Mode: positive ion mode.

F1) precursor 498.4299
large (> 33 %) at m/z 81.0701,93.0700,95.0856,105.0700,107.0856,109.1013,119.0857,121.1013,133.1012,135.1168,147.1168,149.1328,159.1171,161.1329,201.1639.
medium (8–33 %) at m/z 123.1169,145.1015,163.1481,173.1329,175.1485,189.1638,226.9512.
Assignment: Peaks explained: 109.1013 C8H13+, 107.0856 C8H11+, 95.0856 C7H11+, 81.0701 C6H9+. The ion is C33H56NO2+. Class: Prenol lipids. Confidence 0.99. Retention time: 10.1 min.

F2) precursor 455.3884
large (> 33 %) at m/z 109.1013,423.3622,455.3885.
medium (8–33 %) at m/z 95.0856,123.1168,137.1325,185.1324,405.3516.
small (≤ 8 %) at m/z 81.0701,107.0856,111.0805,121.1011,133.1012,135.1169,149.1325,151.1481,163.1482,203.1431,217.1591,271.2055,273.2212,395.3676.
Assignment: Assigned ions: 423.3622 C30H47O+, 109.1013 C8H13+, 95.0856 C7H11+. The ion is C31H51O2+. Confidence 1.00. Retention time: 10.1 min.

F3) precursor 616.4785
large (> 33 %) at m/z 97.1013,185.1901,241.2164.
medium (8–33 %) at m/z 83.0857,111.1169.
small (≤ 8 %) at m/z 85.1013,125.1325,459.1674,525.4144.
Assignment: C34H66NO8+; most likely C34H62O8 as [M+NH4]+. No structure assigned. Confidence 0.92. Retention time: 10.1 min.

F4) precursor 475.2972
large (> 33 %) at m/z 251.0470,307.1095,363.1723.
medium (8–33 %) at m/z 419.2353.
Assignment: Main product ions: 363.1723 C20H28O4P+, 307.1095 C16H20O4P+, 251.0470 C12H12O4P+. C28H44O4P+; most likely C28H43O4P as [M+H]+. No structure assigned. Class: Organic phosphoric acids and derivatives. Confidence 0.99. Retention time: 10.2 min.
Chance of each structure for C28H43O4P [M+H]+: bis(2,4-ditert-butylphenyl) hydrogen phosphate, CC(C)(C)c1ccc(OP(=O)(O)Oc2ccc(C(C)(C)C)cc2C(C)(C)C)c(C(C)(C)C)c1: 0.39 | none of these: 0.61

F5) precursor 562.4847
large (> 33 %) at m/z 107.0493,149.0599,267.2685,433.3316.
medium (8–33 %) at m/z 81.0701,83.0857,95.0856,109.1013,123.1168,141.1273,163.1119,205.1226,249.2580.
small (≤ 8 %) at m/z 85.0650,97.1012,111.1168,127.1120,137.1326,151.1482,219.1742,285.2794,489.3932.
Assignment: Fragments: 433.3316 C27H45O4+, 267.2685 C18H35O+, 149.0599 C9H9O2+, 107.0493 C7H7O+. The ion is C35H64NO4+. Confidence 1.00. Retention time: 10.3 min.

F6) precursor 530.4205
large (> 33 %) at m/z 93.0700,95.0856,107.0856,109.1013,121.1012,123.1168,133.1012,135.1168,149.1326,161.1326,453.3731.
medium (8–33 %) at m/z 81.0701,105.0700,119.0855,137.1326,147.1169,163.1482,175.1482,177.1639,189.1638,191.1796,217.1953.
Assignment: C33H56NO4+; most likely C33H52O4 as [M+NH4]+. No structure assigned. Confidence 0.72. Retention time: 10.3 min.

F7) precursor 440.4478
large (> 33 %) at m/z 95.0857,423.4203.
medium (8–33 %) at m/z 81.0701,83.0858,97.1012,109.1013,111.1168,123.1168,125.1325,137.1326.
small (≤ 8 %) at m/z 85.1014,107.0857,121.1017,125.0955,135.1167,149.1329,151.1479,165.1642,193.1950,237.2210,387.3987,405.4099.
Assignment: Best formula C28H57NO2 as [M+H]+; not identified further. Retention time: 10.3 min.

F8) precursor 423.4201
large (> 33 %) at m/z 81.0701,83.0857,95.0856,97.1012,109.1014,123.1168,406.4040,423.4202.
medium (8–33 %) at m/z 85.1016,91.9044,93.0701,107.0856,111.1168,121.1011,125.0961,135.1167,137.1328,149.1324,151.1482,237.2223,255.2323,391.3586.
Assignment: The ion is C28H55O2+. Class: Fatty Acyls. Confidence 0.98. Possibly an in-source product of F7. Retention time: 10.3 min.

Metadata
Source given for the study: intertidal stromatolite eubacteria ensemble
Mass spectrometer: Q Exactive
Preparation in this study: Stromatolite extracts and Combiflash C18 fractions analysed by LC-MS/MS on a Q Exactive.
Setting: intertidal pool
Data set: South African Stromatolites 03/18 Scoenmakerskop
